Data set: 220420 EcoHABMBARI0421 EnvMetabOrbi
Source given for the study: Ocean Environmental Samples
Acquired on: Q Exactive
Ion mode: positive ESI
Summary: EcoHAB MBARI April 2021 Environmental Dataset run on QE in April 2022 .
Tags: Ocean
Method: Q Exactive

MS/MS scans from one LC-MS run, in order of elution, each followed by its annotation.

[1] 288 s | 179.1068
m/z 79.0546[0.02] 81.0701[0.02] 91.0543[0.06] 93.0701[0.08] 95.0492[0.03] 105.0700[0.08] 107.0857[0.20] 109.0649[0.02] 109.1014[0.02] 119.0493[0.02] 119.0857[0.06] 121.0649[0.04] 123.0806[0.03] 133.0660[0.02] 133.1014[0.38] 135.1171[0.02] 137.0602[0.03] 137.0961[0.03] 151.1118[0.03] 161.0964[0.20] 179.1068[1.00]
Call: Ion formula C11H15O2+; adduct and structure open. Possibly formed in the source. Estimated probability 1.00.
Peaks: m/z 79.0546 C6H7+; m/z 81.0701 C6H9+; m/z 91.0543 C7H7+; m/z 93.0701 C7H9+; m/z 95.0492 C6H7O+; m/z 105.0700 C8H9+; m/z 107.0857 C8H11+; m/z 109.0649 C7H9O+; m/z 109.1014 C8H13+; m/z 119.0493 C8H7O+; m/z 119.0857 C9H11+; m/z 121.0649 C8H9O+; m/z 123.0806 C8H11O+; m/z 133.0660 C9H9O+; m/z 133.1014 C10H13+; m/z 135.1171 C10H15+; m/z 137.0602 C8H9O2+; m/z 137.0961 C9H13O+; m/z 151.1118 C10H15O+; m/z 161.0964 C11H13O+; m/z 179.1068 precursor

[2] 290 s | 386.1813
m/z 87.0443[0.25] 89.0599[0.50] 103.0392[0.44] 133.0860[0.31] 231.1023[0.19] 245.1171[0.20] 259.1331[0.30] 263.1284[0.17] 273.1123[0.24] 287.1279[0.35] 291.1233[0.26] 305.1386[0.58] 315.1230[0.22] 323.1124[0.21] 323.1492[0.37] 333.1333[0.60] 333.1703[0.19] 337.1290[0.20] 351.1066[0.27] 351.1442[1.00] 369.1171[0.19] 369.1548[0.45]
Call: Ion C18H28NO8+, likely [M+NH4]+ of C18H24O8; structure open. Estimated probability 0.98.
Peaks: m/z 87.0443 C4H7O2+; m/z 89.0599 C4H9O2+; m/z 103.0392 C4H7O3+; m/z 133.0860 C6H13O3+; m/z 245.1171 C15H17O3+; m/z 259.1331 C16H19O3+; m/z 263.1284 C15H19O4+; m/z 273.1123 C16H17O4+; m/z 287.1279 C17H19O4+; m/z 291.1233 C16H19O5+; m/z 305.1386 C17H21O5+; m/z 315.1230 C18H19O5+; m/z 323.1124 C16H19O7+; m/z 323.1492 C17H23O6+; m/z 333.1333 C18H21O6+; m/z 337.1290 C17H21O7+; m/z 351.1442 C18H23O7+; m/z 369.1548 C18H25O8+

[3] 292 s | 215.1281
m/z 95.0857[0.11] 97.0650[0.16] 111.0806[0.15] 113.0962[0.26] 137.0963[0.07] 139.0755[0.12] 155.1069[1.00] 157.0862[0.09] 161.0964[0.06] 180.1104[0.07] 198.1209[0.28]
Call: Ion formula C11H19O4+; adduct and structure open. Class: Keto acids and derivatives. Estimated probability 1.00.
Peaks: m/z 95.0857 C7H11+; m/z 97.0650 C6H9O+; m/z 111.0806 C7H11O+; m/z 113.0962 C7H13O+; m/z 137.0963 C9H13O+; m/z 139.0755 C8H11O2+; m/z 155.1069 C9H15O2+; m/z 157.0862 C8H13O3+; m/z 161.0964 C11H13O+

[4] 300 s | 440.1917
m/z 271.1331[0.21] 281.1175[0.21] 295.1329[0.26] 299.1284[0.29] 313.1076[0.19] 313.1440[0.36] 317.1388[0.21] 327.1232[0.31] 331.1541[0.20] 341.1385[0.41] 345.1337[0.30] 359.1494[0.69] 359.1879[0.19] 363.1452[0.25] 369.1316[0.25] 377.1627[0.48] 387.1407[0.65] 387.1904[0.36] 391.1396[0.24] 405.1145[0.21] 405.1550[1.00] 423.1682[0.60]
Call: Ion formula C21H30NO9+; adduct and structure open. Estimated probability 1.00.
Peaks: m/z 271.1331 C17H19O3+; m/z 281.1175 C18H17O3+; m/z 295.1329 C19H19O3+; m/z 299.1284 C18H19O4+; m/z 313.1076 C18H17O5+; m/z 313.1440 C19H21O4+; m/z 317.1388 C18H21O5+; m/z 327.1232 C19H19O5+; m/z 331.1541 C19H23O5+; m/z 341.1385 C20H21O5+; m/z 345.1337 C19H21O6+; m/z 359.1494 C20H23O6+; m/z 363.1452 C19H23O7+; m/z 387.1904 C18H29NO8+•; m/z 391.1396 C20H23O8+; m/z 405.1550 C21H25O8+

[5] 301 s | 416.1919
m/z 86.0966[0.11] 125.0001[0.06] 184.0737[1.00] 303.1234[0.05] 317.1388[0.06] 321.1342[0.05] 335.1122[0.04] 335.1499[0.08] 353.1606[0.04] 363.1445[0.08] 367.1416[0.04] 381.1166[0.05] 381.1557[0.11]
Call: Level 4: C19H30NO9+.
Peaks: m/z 184.0737 C9H12O4+•; m/z 303.1234 C17H19O5+; m/z 317.1388 C18H21O5+; m/z 321.1342 C17H21O6+; m/z 335.1122 C17H19O7+; m/z 335.1499 C18H23O6+; m/z 353.1606 C18H25O7+; m/z 363.1445 C19H23O7+; m/z 381.1557 C19H25O8+

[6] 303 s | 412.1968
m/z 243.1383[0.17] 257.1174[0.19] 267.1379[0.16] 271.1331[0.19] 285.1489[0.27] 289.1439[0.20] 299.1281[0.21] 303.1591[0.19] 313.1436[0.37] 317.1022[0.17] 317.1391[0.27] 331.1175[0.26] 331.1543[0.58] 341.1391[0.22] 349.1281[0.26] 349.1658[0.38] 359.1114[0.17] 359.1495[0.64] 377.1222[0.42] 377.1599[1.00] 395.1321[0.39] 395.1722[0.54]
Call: Ion C20H30NO8+, likely [M+NH4]+ of C20H26O8; structure open. Estimated probability 0.97.
Peaks: m/z 243.1383 C16H19O2+; m/z 267.1379 C18H19O2+; m/z 271.1331 C17H19O3+; m/z 285.1489 C18H21O3+; m/z 289.1439 C17H21O4+; m/z 299.1281 C18H19O4+; m/z 303.1591 C18H23O4+; m/z 313.1436 C19H21O4+; m/z 317.1022 C17H17O6+; m/z 317.1391 C18H21O5+; m/z 331.1175 C18H19O6+; m/z 331.1543 C19H23O5+; m/z 341.1391 C20H21O5+; m/z 349.1281 C18H21O7+; m/z 349.1658 C19H25O6+; m/z 359.1495 C20H23O6+; m/z 377.1599 C20H25O7+

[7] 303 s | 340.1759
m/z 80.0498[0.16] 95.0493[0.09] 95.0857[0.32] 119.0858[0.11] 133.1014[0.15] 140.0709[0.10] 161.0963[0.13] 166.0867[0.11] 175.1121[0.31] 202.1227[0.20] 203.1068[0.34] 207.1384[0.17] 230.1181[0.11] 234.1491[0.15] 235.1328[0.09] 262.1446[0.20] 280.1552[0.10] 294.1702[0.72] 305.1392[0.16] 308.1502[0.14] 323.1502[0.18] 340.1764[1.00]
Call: Ion formula C17H26NO6+; adduct and structure open. Estimated probability 1.00.
Peaks: m/z 80.0498 C5H6N+; m/z 95.0493 C6H7O+; m/z 95.0857 C7H11+; m/z 119.0858 C9H11+; m/z 133.1014 C10H13+; m/z 140.0709 C7H10NO2+; m/z 161.0963 C11H13O+; m/z 166.0867 C9H12NO2+; m/z 175.1121 C12H15O+; m/z 202.1227 C13H16NO+; m/z 203.1068 C13H15O2+; m/z 207.1384 C13H19O2+; m/z 230.1181 C14H16NO2+; m/z 234.1491 C14H20NO2+; m/z 235.1328 C14H19O3+; m/z 262.1446 C15H20NO3+; m/z 280.1552 C15H22NO4+; m/z 294.1702 C16H24NO4+; m/z 305.1392 C17H21O5+; m/z 308.1502 C16H22NO5+; m/z 323.1502 C17H23O6+; m/z 340.1764 precursor

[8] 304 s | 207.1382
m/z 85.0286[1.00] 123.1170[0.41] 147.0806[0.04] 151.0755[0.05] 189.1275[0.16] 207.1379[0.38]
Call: Ion formula C13H19O2+; adduct and structure open. Estimated probability 1.00.
Peaks: m/z 85.0286 C4H5O2+; m/z 123.1170 C9H15+; m/z 147.0806 C10H11O+; m/z 151.0755 C9H11O2+; m/z 189.1275 C13H17O+; m/z 207.1379 precursor

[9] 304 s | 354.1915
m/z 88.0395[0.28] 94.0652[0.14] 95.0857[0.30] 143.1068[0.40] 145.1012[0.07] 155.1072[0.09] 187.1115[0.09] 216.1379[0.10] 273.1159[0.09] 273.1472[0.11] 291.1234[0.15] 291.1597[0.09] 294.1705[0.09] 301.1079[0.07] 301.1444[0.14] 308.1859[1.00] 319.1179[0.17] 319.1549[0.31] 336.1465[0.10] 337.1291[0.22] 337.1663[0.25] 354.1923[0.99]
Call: Ion formula C18H28NO6+; adduct and structure open. Class: Carboxylic acids and derivatives. Estimated probability 1.00.
Peaks: m/z 88.0395 C3H6NO2+; m/z 94.0652 C6H8N+; m/z 95.0857 C7H11+; m/z 143.1068 C8H15O2+; m/z 145.1012 C11H13+; m/z 155.1072 C9H15O2+; m/z 187.1115 C13H15O+; m/z 216.1379 C14H18NO+; m/z 291.1234 C16H19O5+; m/z 291.1597 C17H23O4+; m/z 294.1705 C16H24NO4+; m/z 301.1444 C18H21O4+; m/z 308.1859 C17H26NO4+; m/z 319.1549 C18H23O5+; m/z 354.1923 precursor

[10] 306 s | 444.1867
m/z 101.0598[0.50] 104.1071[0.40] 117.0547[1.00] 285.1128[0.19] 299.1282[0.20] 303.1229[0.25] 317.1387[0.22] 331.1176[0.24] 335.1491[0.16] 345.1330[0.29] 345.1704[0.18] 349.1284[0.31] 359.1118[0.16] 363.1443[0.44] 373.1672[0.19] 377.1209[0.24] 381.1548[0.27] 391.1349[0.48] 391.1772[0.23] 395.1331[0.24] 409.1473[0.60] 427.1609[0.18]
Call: Ion formula C20H30NO10+; adduct and structure open. Estimated probability 1.00.
Peaks: m/z 101.0598 C5H9O2+; m/z 117.0547 C5H9O3+; m/z 285.1128 C17H17O4+; m/z 299.1282 C18H19O4+; m/z 303.1229 C17H19O5+; m/z 317.1387 C18H21O5+; m/z 331.1176 C18H19O6+; m/z 335.1491 C18H23O6+; m/z 345.1330 C19H21O6+; m/z 349.1284 C18H21O7+; m/z 363.1443 C19H23O7+; m/z 381.1548 C19H25O8+; m/z 427.1609 C20H27O10+

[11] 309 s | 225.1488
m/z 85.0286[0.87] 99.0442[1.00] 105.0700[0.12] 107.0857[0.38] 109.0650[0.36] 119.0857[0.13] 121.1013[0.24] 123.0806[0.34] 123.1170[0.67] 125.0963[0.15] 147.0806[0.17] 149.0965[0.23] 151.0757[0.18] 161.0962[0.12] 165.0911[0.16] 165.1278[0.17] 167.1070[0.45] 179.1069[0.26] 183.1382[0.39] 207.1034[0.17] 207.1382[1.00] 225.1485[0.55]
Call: Ion formula C13H21O3+; adduct and structure open. Estimated probability 1.00.
Peaks: m/z 85.0286 C4H5O2+; m/z 99.0442 C5H7O2+; m/z 105.0700 C8H9+; m/z 107.0857 C8H11+; m/z 109.0650 C7H9O+; m/z 119.0857 C9H11+; m/z 121.1013 C9H13+; m/z 123.0806 C8H11O+; m/z 123.1170 C9H15+; m/z 125.0963 C8H13O+; m/z 147.0806 C10H11O+; m/z 149.0965 C10H13O+; m/z 151.0757 C9H11O2+; m/z 161.0962 C11H13O+; m/z 165.0911 C10H13O2+; m/z 165.1278 C11H17O+; m/z 167.1070 C10H15O2+; m/z 179.1069 C11H15O2+; m/z 183.1382 C11H19O2+; m/z 207.1382 C13H19O2+; m/z 225.1485 precursor

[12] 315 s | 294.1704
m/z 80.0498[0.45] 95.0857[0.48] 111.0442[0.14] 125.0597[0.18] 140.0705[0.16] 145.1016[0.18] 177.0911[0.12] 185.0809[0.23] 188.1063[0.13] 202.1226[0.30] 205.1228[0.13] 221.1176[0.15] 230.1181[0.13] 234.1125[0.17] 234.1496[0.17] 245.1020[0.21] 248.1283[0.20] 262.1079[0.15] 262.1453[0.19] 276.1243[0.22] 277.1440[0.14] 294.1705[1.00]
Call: Ion formula C16H24NO4+; adduct and structure open. Estimated probability 0.93.
Peaks: m/z 80.0498 C5H6N+; m/z 95.0857 C7H11+; m/z 111.0442 C6H7O2+; m/z 125.0597 C7H9O2+; m/z 140.0705 C7H10NO2+; m/z 145.1016 C11H13+; m/z 177.0911 C11H13O2+; m/z 185.0809 C9H13O4+; m/z 188.1063 C12H14NO+; m/z 202.1226 C13H16NO+; m/z 205.1228 C13H17O2+; m/z 221.1176 C13H17O3+; m/z 230.1181 C14H16NO2+; m/z 234.1125 C13H16NO3+; m/z 234.1496 C14H20NO2+; m/z 248.1283 C14H18NO3+; m/z 277.1440 C16H21O4+; m/z 294.1705 precursor

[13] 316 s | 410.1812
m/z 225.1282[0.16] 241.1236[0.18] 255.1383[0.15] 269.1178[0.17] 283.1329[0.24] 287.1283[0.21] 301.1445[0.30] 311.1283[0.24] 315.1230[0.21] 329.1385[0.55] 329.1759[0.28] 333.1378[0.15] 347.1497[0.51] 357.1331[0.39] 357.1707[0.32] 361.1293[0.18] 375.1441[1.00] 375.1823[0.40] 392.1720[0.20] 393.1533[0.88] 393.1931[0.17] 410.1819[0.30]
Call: Ion C20H28NO8+, likely [M+NH4]+ of C20H24O8; structure open. Estimated probability 0.96.
Peaks: m/z 225.1282 C16H17O+; m/z 241.1236 C16H17O2+; m/z 255.1383 C17H19O2+; m/z 269.1178 C17H17O3+; m/z 283.1329 C18H19O3+; m/z 287.1283 C17H19O4+; m/z 301.1445 C18H21O4+; m/z 311.1283 C19H19O4+; m/z 315.1230 C18H19O5+; m/z 329.1385 C19H21O5+; m/z 347.1497 C19H23O6+; m/z 357.1331 C20H21O6+; m/z 361.1293 C19H21O7+; m/z 375.1441 C20H23O7+; m/z 392.1720 C20H26NO7+; m/z 410.1819 precursor

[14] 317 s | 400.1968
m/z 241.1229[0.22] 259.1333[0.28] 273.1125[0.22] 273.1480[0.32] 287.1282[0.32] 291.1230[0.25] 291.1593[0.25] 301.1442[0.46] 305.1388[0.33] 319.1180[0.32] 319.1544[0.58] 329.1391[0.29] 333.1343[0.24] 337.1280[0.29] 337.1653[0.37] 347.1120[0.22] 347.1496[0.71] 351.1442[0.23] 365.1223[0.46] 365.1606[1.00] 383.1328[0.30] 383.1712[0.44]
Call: Ion C19H30NO8+, likely [M+NH4]+ of C19H26O8; structure open. Estimated probability 0.97.
Peaks: m/z 241.1229 C16H17O2+; m/z 259.1333 C16H19O3+; m/z 273.1125 C16H17O4+; m/z 273.1480 C17H21O3+; m/z 287.1282 C17H19O4+; m/z 291.1230 C16H19O5+; m/z 291.1593 C17H23O4+; m/z 301.1442 C18H21O4+; m/z 305.1388 C17H21O5+; m/z 319.1180 C17H19O6+; m/z 319.1544 C18H23O5+; m/z 329.1391 C19H21O5+; m/z 333.1343 C18H21O6+; m/z 337.1280 C17H21O7+; m/z 337.1653 C18H25O6+; m/z 347.1496 C19H23O6+; m/z 351.1442 C18H23O7+; m/z 365.1606 C19H25O7+; m/z 383.1712 C19H27O8+

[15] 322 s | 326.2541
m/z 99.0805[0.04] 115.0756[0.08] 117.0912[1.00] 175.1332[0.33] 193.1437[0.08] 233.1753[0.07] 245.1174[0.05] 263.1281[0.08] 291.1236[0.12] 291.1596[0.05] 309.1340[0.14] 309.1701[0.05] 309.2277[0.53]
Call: Ion C15H36NO6+, likely [M+NH4]+ of C15H32O6; structure open. Class: Organooxygen compounds. Estimated probability 1.00.
Peaks: m/z 99.0805 C6H11O+; m/z 115.0756 C6H11O2+; m/z 117.0912 C6H13O2+; m/z 175.1332 C9H19O3+; m/z 193.1437 C9H21O4+; m/z 233.1753 C12H25O4+; m/z 309.2277 C15H33O6+

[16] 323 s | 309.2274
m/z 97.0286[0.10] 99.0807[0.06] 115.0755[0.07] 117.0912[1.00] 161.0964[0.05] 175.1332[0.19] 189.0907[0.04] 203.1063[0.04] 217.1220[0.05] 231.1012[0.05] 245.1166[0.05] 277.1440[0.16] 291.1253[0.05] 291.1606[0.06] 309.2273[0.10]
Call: Ion C15H33O6+, likely [M+H]+ of C15H32O6; structure open. Estimated probability 0.95.
Peaks: m/z 97.0286 C5H5O2+; m/z 99.0807 C6H11O+; m/z 115.0755 C6H11O2+; m/z 117.0912 C6H13O2+; m/z 161.0964 C11H13O+; m/z 175.1332 C9H19O3+; m/z 309.2273 precursor

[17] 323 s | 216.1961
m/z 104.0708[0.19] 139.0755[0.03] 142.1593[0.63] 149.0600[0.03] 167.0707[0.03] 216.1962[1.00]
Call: Ion C12H26NO2+, likely [M+H]+ of C12H25NO2; structure open. Class: Carboxylic acids and derivatives. Estimated probability 0.98.
Peaks: m/z 104.0708 C4H10NO2+; m/z 142.1593 C9H20N+; m/z 216.1962 precursor

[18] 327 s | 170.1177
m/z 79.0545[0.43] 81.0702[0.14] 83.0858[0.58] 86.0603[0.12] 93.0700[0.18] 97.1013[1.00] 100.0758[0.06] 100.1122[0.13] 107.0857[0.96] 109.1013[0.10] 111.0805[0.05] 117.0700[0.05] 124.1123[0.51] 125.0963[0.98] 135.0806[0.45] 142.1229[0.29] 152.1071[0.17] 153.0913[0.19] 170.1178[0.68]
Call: Ion formula C9H16NO2+; adduct and structure open. Possibly formed in the source. Estimated probability 1.00.
Peaks: m/z 79.0545 C6H7+; m/z 81.0702 C6H9+; m/z 83.0858 C6H11+; m/z 86.0603 C4H8NO+; m/z 93.0700 C7H9+; m/z 97.1013 C7H13+; m/z 100.0758 C5H10NO+; m/z 100.1122 C6H14N+; m/z 107.0857 C8H11+; m/z 109.1013 C8H13+; m/z 111.0805 C7H11O+; m/z 117.0700 C9H9+; m/z 124.1123 C8H14N+; m/z 125.0963 C8H13O+; m/z 135.0806 C9H11O+; m/z 142.1229 C8H16NO+; m/z 152.1071 C9H14NO+; m/z 153.0913 C9H13O2+; m/z 170.1178 precursor

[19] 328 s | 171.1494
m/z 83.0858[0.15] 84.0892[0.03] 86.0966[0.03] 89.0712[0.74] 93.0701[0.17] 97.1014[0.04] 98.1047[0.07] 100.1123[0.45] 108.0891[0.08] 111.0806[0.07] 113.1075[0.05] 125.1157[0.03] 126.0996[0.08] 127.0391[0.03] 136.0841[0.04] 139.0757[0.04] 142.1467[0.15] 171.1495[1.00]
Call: Ion C9H19N2O+, likely [M+H]+ of C9H18N2O; structure open. Estimated probability 0.94.
Peaks: m/z 83.0858 C6H11+; m/z 86.0966 C5H12N+; m/z 89.0712 C3H9N2O+; m/z 93.0701 C7H9+; m/z 97.1014 C7H13+; m/z 100.1123 C6H14N+; m/z 111.0806 C7H11O+; m/z 113.1075 C6H13N2+; m/z 171.1495 precursor

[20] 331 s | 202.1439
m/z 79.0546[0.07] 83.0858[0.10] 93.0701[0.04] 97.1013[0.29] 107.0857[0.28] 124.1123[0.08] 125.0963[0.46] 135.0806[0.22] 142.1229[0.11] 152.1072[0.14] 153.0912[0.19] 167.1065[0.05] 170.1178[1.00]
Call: Ion formula C10H20NO3+; adduct and structure open. Class: Fatty Acyls. Estimated probability 1.00.
Peaks: m/z 79.0546 C6H7+; m/z 83.0858 C6H11+; m/z 93.0701 C7H9+; m/z 97.1013 C7H13+; m/z 107.0857 C8H11+; m/z 124.1123 C8H14N+; m/z 125.0963 C8H13O+; m/z 135.0806 C9H11O+; m/z 142.1229 C8H16NO+; m/z 152.1072 C9H14NO+; m/z 153.0912 C9H13O2+; m/z 167.1065 C10H15O2+; m/z 170.1178 C9H16NO2+
